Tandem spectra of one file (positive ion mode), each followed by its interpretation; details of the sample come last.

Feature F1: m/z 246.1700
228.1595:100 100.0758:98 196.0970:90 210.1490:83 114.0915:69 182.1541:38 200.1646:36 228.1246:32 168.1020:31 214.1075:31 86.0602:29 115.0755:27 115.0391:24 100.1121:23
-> Composition C12H24NO4+; not identified further. tR 3.8 min.
Peaks: 86.0602 C4H8NO+; 100.0758 C5H10NO+; 100.1121 C6H14N+; 114.0915 C6H12NO+; 115.0391 C5H7O3+; 115.0755 C6H11O2+; 168.1020 C9H14NO2+; 182.1541 C11H20NO+; 200.1646 C11H22NO2+; 210.1490 C12H20NO2+; 228.1595 C12H22NO3+

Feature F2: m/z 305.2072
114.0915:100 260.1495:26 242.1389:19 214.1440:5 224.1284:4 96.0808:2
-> Composition C14H29N2O5+; not identified further. tR 3.8 min.
Candidates for C14H25NO5 [M+NH4]+, with the chance of each: 0.12 O=C(O)CCCCCCC(=O)NCCCCCC(=O)O (in silico); 0.88 other
Peaks: 114.0915 C6H12NO+; 214.1440 C11H20NO3+; 224.1284 C12H18NO3+; 242.1389 C12H20NO4+; 260.1495 C12H22NO5+

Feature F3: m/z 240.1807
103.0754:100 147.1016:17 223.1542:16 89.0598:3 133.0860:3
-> Tetraglyme, COCCOCCOCCOCCOC; C10H22O5, [M+NH4]+. No standard was run. Class: Organooxygen compounds. tR 3.8 min.
Candidates for C10H22O5 [M+NH4]+, with the chance of each: 0.97 Tetraglyme, COCCOCCOCCOCCOC; 0.03 other
Peaks: 103.0754 C5H11O2+; 147.1016 C7H15O3+; 223.1542 C10H23O5+

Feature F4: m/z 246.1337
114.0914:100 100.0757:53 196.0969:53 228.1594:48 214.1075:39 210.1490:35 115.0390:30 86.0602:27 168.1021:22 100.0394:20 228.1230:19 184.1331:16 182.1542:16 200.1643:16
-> Likely formula C11H19NO5 ([M+H]+, ion C11H20NO5+). tR 3.8 min.
Peaks: 86.0602 C4H8NO+; 100.0394 C4H6NO2+; 100.0757 C5H10NO+; 114.0914 C6H12NO+; 115.0390 C5H7O3+; 168.1021 C9H14NO2+; 184.1331 C10H18NO2+; 196.0969 C10H14NO3+; 214.1075 C10H16NO4+; 228.1230 C11H18NO4+

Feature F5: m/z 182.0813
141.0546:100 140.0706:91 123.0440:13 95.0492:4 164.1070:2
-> Composition C9H12NO3+; not identified further. tR 3.9 min.
Peaks: 95.0492 C6H7O+; 123.0440 C7H7O2+; 140.0706 C7H10NO2+; 141.0546 C7H9O3+

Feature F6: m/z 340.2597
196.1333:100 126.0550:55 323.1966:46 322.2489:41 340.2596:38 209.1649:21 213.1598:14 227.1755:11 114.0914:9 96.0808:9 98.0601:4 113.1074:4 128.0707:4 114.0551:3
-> Composition C18H34N3O3+; not identified further. tR 3.9 min.
Peaks: 96.0808 C6H10N+; 114.0914 C6H12NO+; 126.0550 C6H8NO2+; 196.1333 C11H18NO2+; 209.1649 C12H21N2O+; 213.1598 C11H21N2O2+; 227.1755 C12H23N2O2+; 322.2489 C18H32N3O2+; 340.2596 C18H34N3O3+ precursor

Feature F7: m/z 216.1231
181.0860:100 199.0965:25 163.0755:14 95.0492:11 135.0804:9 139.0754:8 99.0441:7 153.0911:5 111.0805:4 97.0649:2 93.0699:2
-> Composition C10H18NO4+; not identified further. tR 3.9 min.
Peaks: 95.0492 C6H7O+; 99.0441 C5H7O2+; 135.0804 C9H11O+; 139.0754 C8H11O2+; 153.0911 C9H13O2+; 163.0755 C10H11O2+; 181.0860 C10H13O3+; 199.0965 C10H15O4+

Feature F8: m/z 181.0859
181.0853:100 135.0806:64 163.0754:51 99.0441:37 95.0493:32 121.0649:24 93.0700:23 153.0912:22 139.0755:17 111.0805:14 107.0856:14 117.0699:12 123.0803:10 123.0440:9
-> Composition C10H13O3+; not identified further. Possibly formed in the source. tR 3.9 min.
Peaks: 93.0700 C7H9+; 95.0493 C6H7O+; 99.0441 C5H7O2+; 107.0856 C8H11+; 111.0805 C7H11O+; 117.0699 C9H9+; 121.0649 C8H9O+; 123.0440 C7H7O2+; 123.0803 C8H11O+; 135.0806 C9H11O+; 139.0755 C8H11O2+; 153.0912 C9H13O2+; 163.0754 C10H11O2+; 181.0853 C10H13O3+ precursor

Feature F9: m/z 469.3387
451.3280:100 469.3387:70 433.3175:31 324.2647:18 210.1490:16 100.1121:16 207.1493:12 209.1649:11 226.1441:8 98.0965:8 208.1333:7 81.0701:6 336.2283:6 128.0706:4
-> Likely formula C24H44N4O5 ([M+H]+, ion C24H45N4O5+). Class: Lactams. tR 3.9 min.
Peaks: 81.0701 C6H9+; 98.0965 C6H12N+; 100.1121 C6H14N+; 128.0706 C6H10NO2+; 207.1493 C12H19N2O+; 208.1333 C12H18NO2+; 209.1649 C12H21N2O+; 210.1490 C12H20NO2+; 226.1441 C12H20NO3+; 324.2647 C18H34N3O2+; 336.2283 C18H30N3O3+; 433.3175 C24H41N4O3+; 451.3280 C24H43N4O4+; 469.3387 C24H45N4O5+ precursor

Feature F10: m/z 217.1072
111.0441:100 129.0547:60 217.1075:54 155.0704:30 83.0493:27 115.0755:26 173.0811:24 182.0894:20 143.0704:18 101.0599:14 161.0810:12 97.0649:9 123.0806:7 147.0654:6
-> Composition C10H17O5+; not identified further. tR 3.9 min.
Peaks: 83.0493 C5H7O+; 97.0649 C6H9O+; 101.0599 C5H9O2+; 111.0441 C6H7O2+; 115.0755 C6H11O2+; 123.0806 C8H11O+; 129.0547 C6H9O3+; 143.0704 C7H11O3+; 147.0654 C6H11O4+; 155.0704 C8H11O3+; 161.0810 C7H13O4+; 173.0811 C8H13O4+; 217.1075 C10H17O5+ precursor

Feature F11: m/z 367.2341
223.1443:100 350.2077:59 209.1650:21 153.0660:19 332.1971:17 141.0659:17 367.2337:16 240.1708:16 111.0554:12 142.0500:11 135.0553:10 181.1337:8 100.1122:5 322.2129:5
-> Likely formula C18H30N4O4 ([M+H]+, ion C18H31N4O4+). tR 4.0 min.
Peaks: 100.1122 C6H14N+; 111.0554 C5H7N2O+; 135.0553 C7H7N2O+; 141.0659 C6H9N2O2+; 142.0500 C6H8NO3+; 153.0660 C7H9N2O2+; 181.1337 C10H17N2O+; 209.1650 C12H21N2O+; 223.1443 C12H19N2O2+; 240.1708 C12H22N3O2+; 322.2129 C17H28N3O3+; 332.1971 C18H26N3O3+; 350.2077 C18H28N3O4+; 367.2337 C18H31N4O4+ precursor

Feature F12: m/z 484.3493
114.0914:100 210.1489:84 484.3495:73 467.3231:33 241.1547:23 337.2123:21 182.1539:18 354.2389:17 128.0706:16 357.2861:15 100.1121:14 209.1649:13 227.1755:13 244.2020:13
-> Likely formula C24H45N5O5 ([M+H]+, ion C24H46N5O5+). tR 4.0 min.
Peaks: 100.1121 C6H14N+; 114.0914 C6H12NO+; 128.0706 C6H10NO2+; 182.1539 C11H20NO+; 209.1649 C12H21N2O+; 210.1489 C12H20NO2+; 227.1755 C12H23N2O2+; 241.1547 C12H21N2O3+; 244.2020 C12H26N3O2+; 337.2123 C18H29N2O4+; 354.2389 C18H32N3O4+; 357.2861 C18H37N4O3+; 467.3231 C24H43N4O5+; 484.3495 C24H46N5O5+ precursor

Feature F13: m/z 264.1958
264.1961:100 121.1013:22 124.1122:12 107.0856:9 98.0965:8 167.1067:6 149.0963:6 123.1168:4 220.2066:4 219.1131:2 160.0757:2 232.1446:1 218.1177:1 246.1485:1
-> Composition C16H26NO2+; not identified further. tR 4.0 min.
Peaks: 98.0965 C6H12N+; 107.0856 C8H11+; 121.1013 C9H13+; 123.1168 C9H15+; 124.1122 C8H14N+; 149.0963 C10H13O+; 167.1067 C10H15O2+; 220.2066 C15H26N+; 264.1961 C16H26NO2+ precursor

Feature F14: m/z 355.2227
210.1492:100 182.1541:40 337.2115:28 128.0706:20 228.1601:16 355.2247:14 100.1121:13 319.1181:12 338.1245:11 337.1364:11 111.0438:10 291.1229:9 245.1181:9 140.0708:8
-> Composition C18H31N2O5+; not identified further. tR 4.0 min.
Peaks: 100.1121 C6H14N+; 111.0438 C6H7O2+; 128.0706 C6H10NO2+; 140.0708 C7H10NO2+; 182.1541 C11H20NO+; 210.1492 C12H20NO2+; 228.1601 C12H22NO3+; 245.1181 C15H17O3+; 337.2115 C18H29N2O4+; 355.2247 C18H31N2O5+ precursor

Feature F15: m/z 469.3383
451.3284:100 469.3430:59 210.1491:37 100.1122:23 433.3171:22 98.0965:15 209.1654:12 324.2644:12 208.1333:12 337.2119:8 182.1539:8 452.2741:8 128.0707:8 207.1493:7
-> No confident match or formula. tR 4.0 min.

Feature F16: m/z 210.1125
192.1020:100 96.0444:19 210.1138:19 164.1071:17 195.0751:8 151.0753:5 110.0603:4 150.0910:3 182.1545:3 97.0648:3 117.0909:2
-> Composition C11H16NO3+; not identified further. Possibly formed in the source. tR 4.1 min.
Peaks: 96.0444 C5H6NO+; 110.0603 C6H8NO+; 151.0753 C9H11O2+; 164.1071 C10H14NO+; 192.1020 C11H14NO2+; 210.1138 C11H16NO3+ precursor

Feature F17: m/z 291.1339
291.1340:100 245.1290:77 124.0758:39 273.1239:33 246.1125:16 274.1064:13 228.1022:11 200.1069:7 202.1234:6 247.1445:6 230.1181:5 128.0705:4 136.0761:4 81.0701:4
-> Composition C15H19N2O4+; not identified further. tR 4.1 min.
Peaks: 81.0701 C6H9+; 124.0758 C7H10NO+; 128.0705 C6H10NO2+; 136.0761 C8H10NO+; 200.1069 C13H14NO+; 202.1234 C13H16NO+; 228.1022 C14H14NO2+; 230.1181 C14H16NO2+; 245.1290 C14H17N2O2+; 246.1125 C14H16NO3+; 247.1445 C14H19N2O2+; 273.1239 C15H17N2O3+; 291.1340 C15H19N2O4+ precursor

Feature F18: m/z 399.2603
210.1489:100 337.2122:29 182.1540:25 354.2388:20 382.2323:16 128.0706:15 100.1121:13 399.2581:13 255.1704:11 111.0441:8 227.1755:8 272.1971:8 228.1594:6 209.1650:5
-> Likely formula C19H34N4O5 ([M+H]+, ion C19H35N4O5+). Class: Carboxylic acids and derivatives. tR 4.1 min.
Peaks: 100.1121 C6H14N+; 111.0441 C6H7O2+; 128.0706 C6H10NO2+; 182.1540 C11H20NO+; 209.1650 C12H21N2O+; 210.1489 C12H20NO2+; 227.1755 C12H23N2O2+; 228.1594 C12H22NO3+; 255.1704 C13H23N2O3+; 272.1971 C13H26N3O3+; 337.2122 C18H29N2O4+; 354.2388 C18H32N3O4+; 399.2581 C19H35N4O5+ precursor

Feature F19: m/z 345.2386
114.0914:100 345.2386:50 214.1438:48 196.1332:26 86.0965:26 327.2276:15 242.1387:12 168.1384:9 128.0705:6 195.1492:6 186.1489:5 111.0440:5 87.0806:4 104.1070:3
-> Likely formula C17H32N2O5 ([M+H]+, ion C17H33N2O5+). tR 4.1 min.
Peaks: 86.0965 C5H12N+; 87.0806 C5H11O+; 111.0440 C6H7O2+; 114.0914 C6H12NO+; 128.0705 C6H10NO2+; 168.1384 C10H18NO+; 186.1489 C10H20NO2+; 195.1492 C11H19N2O+; 196.1332 C11H18NO2+; 214.1438 C11H20NO3+; 242.1387 C12H20NO4+; 327.2276 C17H31N2O4+; 345.2386 C17H33N2O5+ precursor

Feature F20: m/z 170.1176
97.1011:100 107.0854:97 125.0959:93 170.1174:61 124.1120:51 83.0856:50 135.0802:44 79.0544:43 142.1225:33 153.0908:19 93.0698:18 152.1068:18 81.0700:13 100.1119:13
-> Composition C9H16NO2+; not identified further. tR 4.1 min.
Peaks: 79.0544 C6H7+; 81.0700 C6H9+; 83.0856 C6H11+; 93.0698 C7H9+; 97.1011 C7H13+; 100.1119 C6H14N+; 107.0854 C8H11+; 124.1120 C8H14N+; 125.0959 C8H13O+; 135.0802 C9H11O+; 142.1225 C8H16NO+; 152.1068 C9H14NO+; 153.0908 C9H13O2+; 170.1174 C9H16NO2+ precursor

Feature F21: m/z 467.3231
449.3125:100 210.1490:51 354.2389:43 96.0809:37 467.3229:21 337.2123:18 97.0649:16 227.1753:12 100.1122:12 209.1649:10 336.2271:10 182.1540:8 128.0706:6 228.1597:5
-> Likely formula C24H42N4O5 ([M+H]+, ion C24H43N4O5+). tR 4.1 min.
Peaks: 96.0809 C6H10N+; 97.0649 C6H9O+; 100.1122 C6H14N+; 128.0706 C6H10NO2+; 182.1540 C11H20NO+; 209.1649 C12H21N2O+; 210.1490 C12H20NO2+; 227.1753 C12H23N2O2+; 228.1597 C12H22NO3+; 336.2271 C18H30N3O3+; 337.2123 C18H29N2O4+; 354.2389 C18H32N3O4+; 449.3125 C24H41N4O4+; 467.3229 C24H43N4O5+ precursor

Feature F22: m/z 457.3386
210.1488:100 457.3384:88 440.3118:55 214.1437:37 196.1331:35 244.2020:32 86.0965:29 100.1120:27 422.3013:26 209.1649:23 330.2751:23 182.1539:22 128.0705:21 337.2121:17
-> Likely formula C23H44N4O5 ([M+H]+, ion C23H45N4O5+). tR 4.1 min.
Peaks: 86.0965 C5H12N+; 100.1120 C6H14N+; 128.0705 C6H10NO2+; 182.1539 C11H20NO+; 196.1331 C11H18NO2+; 209.1649 C12H21N2O+; 210.1488 C12H20NO2+; 214.1437 C11H20NO3+; 244.2020 C12H26N3O2+; 330.2751 C17H36N3O3+; 422.3013 C23H40N3O4+; 440.3118 C23H42N3O5+; 457.3384 C23H45N4O5+ precursor

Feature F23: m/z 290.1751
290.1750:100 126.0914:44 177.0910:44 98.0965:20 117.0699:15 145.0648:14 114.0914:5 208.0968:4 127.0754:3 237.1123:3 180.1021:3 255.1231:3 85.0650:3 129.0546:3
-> Composition C17H24NO3+; not identified further. tR 4.2 min.
Peaks: 85.0650 C5H9O+; 98.0965 C6H12N+; 114.0914 C6H12NO+; 117.0699 C9H9+; 126.0914 C7H12NO+; 127.0754 C7H11O2+; 129.0546 C6H9O3+; 145.0648 C10H9O+; 177.0910 C11H13O2+; 180.1021 C10H14NO2+; 208.0968 C11H14NO3+; 290.1750 C17H24NO3+ precursor

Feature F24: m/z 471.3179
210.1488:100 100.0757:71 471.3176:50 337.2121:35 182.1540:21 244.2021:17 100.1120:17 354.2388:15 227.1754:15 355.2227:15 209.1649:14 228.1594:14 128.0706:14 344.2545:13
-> Likely formula C23H42N4O6 ([M+H]+, ion C23H43N4O6+). tR 4.2 min.
Peaks: 100.0757 C5H10NO+; 100.1120 C6H14N+; 128.0706 C6H10NO2+; 182.1540 C11H20NO+; 209.1649 C12H21N2O+; 210.1488 C12H20NO2+; 227.1754 C12H23N2O2+; 228.1594 C12H22NO3+; 244.2021 C12H26N3O2+; 337.2121 C18H29N2O4+; 344.2545 C17H34N3O4+; 354.2388 C18H32N3O4+; 355.2227 C18H31N2O5+; 471.3176 C23H43N4O6+ precursor

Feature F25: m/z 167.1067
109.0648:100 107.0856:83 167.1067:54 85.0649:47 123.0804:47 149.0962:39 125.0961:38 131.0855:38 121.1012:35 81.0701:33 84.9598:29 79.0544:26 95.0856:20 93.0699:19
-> Composition C10H15O2+; not identified further. Possibly formed in the source. tR 4.2 min.
Peaks: 79.0544 C6H7+; 81.0701 C6H9+; 85.0649 C5H9O+; 93.0699 C7H9+; 95.0856 C7H11+; 107.0856 C8H11+; 109.0648 C7H9O+; 121.1012 C9H13+; 123.0804 C8H11O+; 125.0961 C8H13O+; 131.0855 C10H11+; 149.0962 C10H13O+; 167.1067 C10H15O2+ precursor

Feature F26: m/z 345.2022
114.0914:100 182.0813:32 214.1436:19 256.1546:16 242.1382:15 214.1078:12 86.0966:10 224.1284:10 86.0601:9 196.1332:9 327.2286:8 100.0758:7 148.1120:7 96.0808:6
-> Likely formula C16H28N2O6 ([M+H]+, ion C16H29N2O6+). tR 4.2 min.
Peaks: 86.0601 C4H8NO+; 86.0966 C5H12N+; 96.0808 C6H10N+; 100.0758 C5H10NO+; 114.0914 C6H12NO+; 148.1120 C10H14N+; 182.0813 C9H12NO3+; 196.1332 C11H18NO2+; 214.1078 C10H16NO4+; 214.1436 C11H20NO3+; 224.1284 C12H18NO3+; 242.1382 C12H20NO4+; 256.1546 C13H22NO4+

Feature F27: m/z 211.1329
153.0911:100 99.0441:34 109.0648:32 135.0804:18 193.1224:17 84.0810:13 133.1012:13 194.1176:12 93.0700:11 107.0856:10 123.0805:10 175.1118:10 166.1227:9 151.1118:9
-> Precursor ion composition C12H19O3+; no structure assigned. tR 4.2 min.
Peaks: 93.0700 C7H9+; 99.0441 C5H7O2+; 107.0856 C8H11+; 109.0648 C7H9O+; 123.0805 C8H11O+; 133.1012 C10H13+; 135.0804 C9H11O+; 151.1118 C10H15O+; 153.0911 C9H13O2+; 175.1118 C12H15O+; 193.1224 C12H17O2+

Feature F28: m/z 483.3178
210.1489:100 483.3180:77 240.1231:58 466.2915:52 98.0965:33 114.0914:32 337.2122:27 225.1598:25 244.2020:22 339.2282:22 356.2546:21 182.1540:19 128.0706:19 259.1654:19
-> Likely formula C24H42N4O6 ([M+H]+, ion C24H43N4O6+). tR 4.2 min.
Peaks: 98.0965 C6H12N+; 114.0914 C6H12NO+; 128.0706 C6H10NO2+; 182.1540 C11H20NO+; 210.1489 C12H20NO2+; 225.1598 C12H21N2O2+; 240.1231 C12H18NO4+; 244.2020 C12H26N3O2+; 259.1654 C12H23N2O4+; 337.2122 C18H29N2O4+; 339.2282 C18H31N2O4+; 356.2546 C18H34N3O4+; 466.2915 C24H40N3O6+; 483.3180 C24H43N4O6+ precursor

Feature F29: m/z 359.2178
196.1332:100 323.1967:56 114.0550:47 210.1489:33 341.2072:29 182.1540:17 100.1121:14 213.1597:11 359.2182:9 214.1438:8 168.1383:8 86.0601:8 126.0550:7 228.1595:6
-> Likely formula C17H30N2O6 ([M+H]+, ion C17H31N2O6+). tR 4.2 min.
Candidates for C17H30N2O6 [M+H]+, with the chance of each: 0.13 O=C(O)CCCCC(=O)NCCCCCCNC(=O)CCCC(=O)O (in silico); 0.87 other
Peaks: 86.0601 C4H8NO+; 100.1121 C6H14N+; 114.0550 C5H8NO2+; 126.0550 C6H8NO2+; 168.1383 C10H18NO+; 182.1540 C11H20NO+; 196.1332 C11H18NO2+; 210.1489 C12H20NO2+; 213.1597 C11H21N2O2+; 214.1438 C11H20NO3+; 228.1595 C12H22NO3+; 323.1967 C17H27N2O4+; 341.2072 C17H29N2O5+; 359.2182 C17H31N2O6+ precursor

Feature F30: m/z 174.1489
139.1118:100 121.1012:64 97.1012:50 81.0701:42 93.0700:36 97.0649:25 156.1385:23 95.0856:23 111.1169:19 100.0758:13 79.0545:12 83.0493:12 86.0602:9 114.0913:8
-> Composition C9H20NO2+; not identified further. Class: Fatty Acyls. tR 4.2 min.
Peaks: 79.0545 C6H7+; 81.0701 C6H9+; 83.0493 C5H7O+; 86.0602 C4H8NO+; 93.0700 C7H9+; 95.0856 C7H11+; 97.0649 C6H9O+; 97.1012 C7H13+; 100.0758 C5H10NO+; 111.1169 C8H15+; 114.0913 C6H12NO+; 121.1012 C9H13+; 139.1118 C9H15O+; 156.1385 C9H18NO+

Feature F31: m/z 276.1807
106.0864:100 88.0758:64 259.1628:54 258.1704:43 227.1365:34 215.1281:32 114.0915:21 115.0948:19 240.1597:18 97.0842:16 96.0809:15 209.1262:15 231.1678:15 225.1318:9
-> Likely formula C13H25NO5 ([M+H]+, ion C13H26NO5+). tR 4.2 min.
Candidates for C13H25NO5 [M+H]+, with the chance of each: 0.13 O=C(O)CCCCCCCC(=O)N(CCO)CCO (in silico); 0.87 other
Peaks: 88.0758 C4H10NO+; 96.0809 C6H10N+; 106.0864 C4H12NO2+; 114.0915 C6H12NO+; 215.1281 C11H19O4+; 240.1597 C13H22NO3+; 258.1704 C13H24NO4+

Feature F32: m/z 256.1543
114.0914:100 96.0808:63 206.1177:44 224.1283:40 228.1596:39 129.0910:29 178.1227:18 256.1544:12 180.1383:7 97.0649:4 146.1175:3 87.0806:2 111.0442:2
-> Composition C13H22NO4+; not identified further. tR 4.2 min.
Peaks: 96.0808 C6H10N+; 97.0649 C6H9O+; 114.0914 C6H12NO+; 129.0910 C7H13O2+; 178.1227 C11H16NO+; 180.1383 C11H18NO+; 206.1177 C12H16NO2+; 224.1283 C12H18NO3+; 228.1596 C12H22NO3+; 256.1544 C13H22NO4+ precursor

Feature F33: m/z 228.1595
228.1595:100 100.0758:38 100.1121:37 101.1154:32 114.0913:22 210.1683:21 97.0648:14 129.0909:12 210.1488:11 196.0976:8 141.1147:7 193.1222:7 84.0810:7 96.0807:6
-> Composition C12H22NO3+; not identified further. tR 4.3 min.
Peaks: 84.0810 C5H10N+; 96.0807 C6H10N+; 97.0648 C6H9O+; 100.0758 C5H10NO+; 100.1121 C6H14N+; 114.0913 C6H12NO+; 129.0909 C7H13O2+; 193.1222 C12H17O2+; 210.1488 C12H20NO2+; 228.1595 C12H22NO3+ precursor

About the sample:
Source given for the study: environmental samples
Acquired on: Q Exactive
Setting: coral reef
Material: reef water dissolved organic matter
Study: Moorea2021 Diel PearlJam Recharge
Keywords: Coral reefs, DOM
Accession: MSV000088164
